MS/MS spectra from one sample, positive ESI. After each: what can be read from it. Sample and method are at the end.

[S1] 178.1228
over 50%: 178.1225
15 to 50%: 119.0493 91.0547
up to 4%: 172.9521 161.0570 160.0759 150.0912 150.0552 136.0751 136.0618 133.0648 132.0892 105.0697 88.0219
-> Ion formula C11H16NO+; adduct and structure open. Confidence 1.00. Observed at 37 s.
Assigned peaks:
91.0547: C7H7+ (loss of C4H9NO)
119.0493: C8H7O+ (loss of C3H9N)
150.0912: C9H12NO+ (loss of C2H4)
178.1225: precursor

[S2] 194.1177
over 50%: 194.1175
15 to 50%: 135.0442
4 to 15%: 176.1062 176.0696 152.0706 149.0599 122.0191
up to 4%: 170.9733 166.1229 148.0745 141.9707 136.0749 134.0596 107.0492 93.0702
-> Ion C11H16NO2+, likely [M+H]+ of C11H15NO2; structure open. Confidence 0.96. Observed at 37 s.
Assigned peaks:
93.0702: C7H9+
107.0492: C7H7O+ (loss of C4H9NO)
134.0596: C8H8NO+ (loss of C3H8O)
135.0442: C8H7O2+ (loss of C3H9N)
149.0599: C9H9O2+ (loss of C2H7N)
152.0706: C8H10NO2+ (loss of C3H6)
166.1229: C10H16NO+ (loss of CO)
194.1175: precursor

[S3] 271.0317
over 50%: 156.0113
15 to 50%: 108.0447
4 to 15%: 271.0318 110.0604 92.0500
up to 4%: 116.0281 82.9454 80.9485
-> [M+H]+, C9H10N4O2S2, c1(NS(=O)(=O)c2ccc(N)cc2)nnc(C)s1, sulfamethizole [level 2]. Observed at 238 s.
Assigned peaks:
92.0500: C6H6N+ (*c1ccc(N)cc1)
108.0447: C6H6NO+
110.0604: C6H8NO+
116.0281: C3H6N3S+
156.0113: C6H6NO2S+ (*S(=O)(=O)c1ccc(N)cc1)
271.0318: precursor

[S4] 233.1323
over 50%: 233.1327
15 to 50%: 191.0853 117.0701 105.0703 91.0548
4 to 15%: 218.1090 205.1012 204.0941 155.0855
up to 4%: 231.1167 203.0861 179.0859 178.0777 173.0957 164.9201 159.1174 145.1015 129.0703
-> Ion formula C18H17+; adduct and structure open. Confidence 1.00. Observed at 446 s.
Assigned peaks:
91.0548: C7H7+
105.0703: C8H9+
117.0701: C9H9+
145.1015: C11H13+ (loss of C7H4)
155.0855: C12H11+ (loss of C6H6)
178.0777: C14H10+•
179.0859: C14H11+ (loss of C4H6)
191.0853: C15H11+ (loss of C3H6)
203.0861: C16H11+ (loss of C2H6)
204.0941: C16H12+•
205.1012: C16H13+ (loss of C2H4)
218.1090: C17H14+•
233.1327: precursor

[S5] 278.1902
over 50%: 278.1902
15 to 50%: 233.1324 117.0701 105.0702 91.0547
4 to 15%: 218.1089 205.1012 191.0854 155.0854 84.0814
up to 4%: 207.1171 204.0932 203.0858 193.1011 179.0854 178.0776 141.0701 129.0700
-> Level 2: Amitriptyline | C20H23N | [M+H]+ | CN(C)CCC=C1c2ccccc2CCc2ccccc21. (Benzenoids / Dibenzocycloheptenes). Observed at 451 s.
Assigned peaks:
84.0814: C5H10N+
91.0547: C7H7+ benzyl/tropylium
105.0702: C8H9+
117.0701: C9H9+
129.0700: C10H9+
141.0701: C11H9+
155.0854: C12H11+
179.0854: C14H11+ (loss of C6H13N)
191.0854: C15H11+ (loss of C5H13N)
193.1011: C15H13+ (loss of C5H11N)
205.1012: C16H13+ (*C=C1c2ccccc2CCc2ccccc21)
207.1171: C16H15+ (*C=C1c2ccccc2CCc2ccccc21)
218.1089: C17H14+•
233.1324: C18H17+ (loss of C2H7N)
278.1902: precursor

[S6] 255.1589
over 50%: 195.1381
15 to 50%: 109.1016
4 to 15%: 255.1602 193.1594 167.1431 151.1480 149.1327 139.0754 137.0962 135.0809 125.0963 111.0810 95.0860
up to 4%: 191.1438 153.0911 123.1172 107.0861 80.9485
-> Ion formula C14H23O4+; adduct and structure open. Confidence 0.99. Observed at 505 s.
Assigned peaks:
95.0860: C7H11+
109.1016: C8H13+
111.0810: C7H11O+
125.0963: C8H13O+
135.0809: C9H11O+
137.0962: C9H13O+
139.0754: C8H11O2+
149.1327: C11H17+
151.1480: C11H19+
167.1431: C11H19O+ (loss of C3H4O3)
193.1594: C13H21O+ (loss of CH2O3)
195.1381: C12H19O2+ (loss of C2H4O2)
255.1602: precursor

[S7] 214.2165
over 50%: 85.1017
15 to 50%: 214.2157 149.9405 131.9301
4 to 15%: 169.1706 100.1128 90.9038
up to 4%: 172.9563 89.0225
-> Ion C13H28NO+, likely [M+H]+ of C13H27NO; structure open. Confidence 0.91. Observed at 612 s.
Assigned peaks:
85.1017: C6H13+
100.1128: C6H14N+
214.2157: precursor

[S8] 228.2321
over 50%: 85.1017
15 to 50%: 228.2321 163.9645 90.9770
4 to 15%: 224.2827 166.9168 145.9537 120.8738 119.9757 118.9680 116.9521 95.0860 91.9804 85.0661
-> Ion formula C14H30NO+; adduct and structure open. Confidence 0.99. Observed at 618 s.
Assigned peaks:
85.1017: C6H13+
95.0860: C7H11+
228.2321: precursor

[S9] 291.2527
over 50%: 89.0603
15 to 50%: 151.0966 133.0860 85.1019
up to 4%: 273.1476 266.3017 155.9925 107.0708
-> Ion formula C16H35O4+; adduct and structure open. Likely class: Organooxygen compounds. Confidence 1.00. Observed at 621 s.
Assigned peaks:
85.1019: C6H13+
151.0966: C6H15O4+

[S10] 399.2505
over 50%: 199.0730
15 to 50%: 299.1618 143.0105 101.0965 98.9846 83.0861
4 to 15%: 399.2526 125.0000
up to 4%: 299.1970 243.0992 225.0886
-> Putatively Tri(butoxyethyl)phosphate (C18H39O7P, [M+H]+): O(CCCC)CCOP(=O)(OCCOCCCC)OCCOCCCC. Belongs to Organic phosphoric acids and derivatives. Observed at 624 s.
Assigned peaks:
83.0861: C6H11+
98.9846: H4O4P+
101.0965: C6H13O+ (*CCOCCCC)
125.0000: C2H6O4P+
143.0105: C2H8O5P+
199.0730: C6H16O5P+
225.0886: C8H18O5P+
243.0992: C8H20O6P+
299.1618: C12H28O6P+ (*OP(=O)(OCCOCCCC)OCCOCCCC)
399.2526: precursor

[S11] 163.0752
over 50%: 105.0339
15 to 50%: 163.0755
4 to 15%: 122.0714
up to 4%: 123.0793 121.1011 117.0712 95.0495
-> Ion formula C10H11O2+; adduct and structure open. Confidence 1.00. Observed at 627 s.
Structure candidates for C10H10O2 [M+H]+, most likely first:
Allyl benzoate, C=CCOC(=O)c1ccccc1 (0.29)
Benzoylacetone, CC(=O)CC(=O)c1ccccc1 (0.05)
not listed (0.66)
Assigned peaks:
105.0339: C7H5O+ (loss of C3H6O)
163.0755: precursor

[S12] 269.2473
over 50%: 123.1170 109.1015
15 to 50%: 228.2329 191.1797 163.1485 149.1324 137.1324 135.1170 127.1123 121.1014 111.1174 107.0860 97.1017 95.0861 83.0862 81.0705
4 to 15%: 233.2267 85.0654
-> Ion C17H33O2+, likely [M+H]+ of C17H32O2; structure open. Confidence 0.83. Observed at 631 s.
Assigned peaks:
81.0705: C6H9+
83.0862: C6H11+
85.0654: C5H9O+
95.0861: C7H11+
97.1017: C7H13+
107.0860: C8H11+
109.1015: C8H13+
111.1174: C8H15+
121.1014: C9H13+
123.1170: C9H15+
127.1123: C8H15O+
135.1170: C10H15+
137.1324: C10H17+
191.1797: C14H23+ (loss of C3H10O2)
233.2267: C17H29+ (loss of 2 H2O)

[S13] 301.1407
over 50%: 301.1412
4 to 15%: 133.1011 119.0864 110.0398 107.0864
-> Ion formula C16H22NaO4+; adduct and structure open. Confidence 0.95. Observed at 633 s.
Assigned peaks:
107.0864: C8H11+
119.0864: C9H11+
133.1011: C10H13+
301.1412: precursor

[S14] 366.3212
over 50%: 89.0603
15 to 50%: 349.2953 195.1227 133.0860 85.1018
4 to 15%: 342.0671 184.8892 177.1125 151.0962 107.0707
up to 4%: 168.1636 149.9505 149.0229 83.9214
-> Ion C19H44NO5+, likely [M+NH4]+ of C19H40O5; structure open. Likely class: Organooxygen compounds. Confidence 0.98. Observed at 639 s.
Structure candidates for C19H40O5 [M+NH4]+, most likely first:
2-[2-[2-(2-undecoxyethoxy)ethoxy]ethoxy]ethanol, CCCCCCCCCCCOCCOCCOCCOCCO (0.49)
not listed (0.51)
Assigned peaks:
85.1018: C6H13+
107.0707: C4H11O3+
151.0962: C6H15O4+
195.1227: C8H19O5+
349.2953: C19H41O5+ (loss of NH3)

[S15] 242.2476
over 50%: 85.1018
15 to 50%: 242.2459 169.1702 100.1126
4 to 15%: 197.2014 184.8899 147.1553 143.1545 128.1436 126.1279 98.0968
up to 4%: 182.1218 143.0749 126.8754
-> Ion C15H32NO+, likely [M+H]+ of C15H31NO; structure open. Confidence 0.95. Observed at 646 s.
Structure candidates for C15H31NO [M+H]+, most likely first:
N-tetradecylformamide, CCCCCCCCCCCCCCNC=O (0.10)
not listed (0.90)
Assigned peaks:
85.1018: C6H13+
98.0968: C6H12N+
100.1126: C6H14N+
126.1279: C8H16N+
128.1436: C8H18N+
242.2459: precursor

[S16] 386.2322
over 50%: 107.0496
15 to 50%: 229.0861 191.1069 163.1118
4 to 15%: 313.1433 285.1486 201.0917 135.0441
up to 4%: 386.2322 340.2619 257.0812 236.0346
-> Ion formula C23H32NO4+; adduct and structure open. Likely class: Benzene and substituted derivatives. Confidence 0.99. Observed at 646 s.
Assigned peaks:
107.0496: C7H7O+
135.0441: C8H7O2+
163.1118: C11H15O+
191.1069: C12H15O2+
201.0917: C13H13O2+
229.0861: C14H13O3+
285.1486: C18H21O3+
313.1433: C19H21O4+ (loss of C4H11N)
386.2322: precursor

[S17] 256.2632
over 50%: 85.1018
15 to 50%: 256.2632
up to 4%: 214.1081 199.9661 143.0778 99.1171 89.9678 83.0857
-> Ion formula C16H34NO+; adduct and structure open. Confidence 1.00. Observed at 652 s.
Assigned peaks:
85.1018: C6H13+
256.2632: precursor

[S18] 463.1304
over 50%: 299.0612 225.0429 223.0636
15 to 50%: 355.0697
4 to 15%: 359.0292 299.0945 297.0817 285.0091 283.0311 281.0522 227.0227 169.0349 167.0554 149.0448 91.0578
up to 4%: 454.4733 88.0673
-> [M+H-2H2O]+ of C23H25F3N2O5S; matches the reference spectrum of CC1CN(c2ccc(OC(F)(F)F)cc2)CC(C)N1S(=O)(=O)c1cccc2c1CC(C(=O)O)C2. Observed at 653 s.
Assigned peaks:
91.0578: C4H11S+
281.0522: C16H7F2N2O+
299.0612: C16H13NO3S+•
355.0697: C19H10F3N2O2+

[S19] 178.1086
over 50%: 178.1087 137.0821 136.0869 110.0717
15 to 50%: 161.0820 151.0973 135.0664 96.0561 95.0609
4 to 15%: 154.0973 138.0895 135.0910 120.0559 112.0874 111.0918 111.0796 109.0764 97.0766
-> Ion formula C8H12N5+; adduct and structure open. Confidence 1.00. Observed at 659 s.
Assigned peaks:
95.0609: C5H7N2+ (loss of C3H5N3)
96.0561: C4H6N3+ (loss of C4H6N2)
97.0766: C5H9N2+ (loss of C3H3N3)
109.0764: C6H9N2+ (loss of C2H3N3)
110.0717: C5H8N3+ (loss of C3H4N2)
111.0918: C6H11N2+ (loss of C2HN3)
112.0874: C5H10N3+ (loss of C3H2N2)
120.0559: C6H6N3+ (loss of C2H6N2)
135.0664: C6H7N4+ (loss of C2H5N)
136.0869: C7H10N3+ (loss of CH2N2)
137.0821: C6H9N4+ (loss of C2H3N)
138.0895: C6H10N4+•
161.0820: C8H9N4+ (loss of NH3)
178.1087: precursor

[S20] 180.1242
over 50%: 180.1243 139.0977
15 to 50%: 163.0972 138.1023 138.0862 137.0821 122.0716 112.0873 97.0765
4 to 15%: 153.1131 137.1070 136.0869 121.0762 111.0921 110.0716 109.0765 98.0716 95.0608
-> Ion formula C8H14N5+; adduct and structure open. Confidence 0.99. Observed at 661 s.
Assigned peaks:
95.0608: C5H7N2+ (loss of C3H7N3)
97.0765: C5H9N2+ (loss of C3H5N3)
98.0716: C4H8N3+ (loss of C4H6N2)
109.0765: C6H9N2+ (loss of C2H5N3)
110.0716: C5H8N3+ (loss of C3H6N2)
111.0921: C6H11N2+ (loss of C2H3N3)
112.0873: C5H10N3+ (loss of C3H4N2)
121.0762: C7H9N2+ (loss of CH5N3)
122.0716: C6H8N3+ (loss of C2H6N2)
136.0869: C7H10N3+ (loss of CH4N2)
137.0821: C6H9N4+ (loss of C2H5N)
138.1023: C7H12N3+ (loss of CH2N2)
139.0977: C6H11N4+ (loss of C2H3N)
153.1131: C7H13N4+ (loss of HCN)
180.1243: precursor

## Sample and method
Mass spectrometer: Q Exactive
Sample metadata: run type: blank
Project: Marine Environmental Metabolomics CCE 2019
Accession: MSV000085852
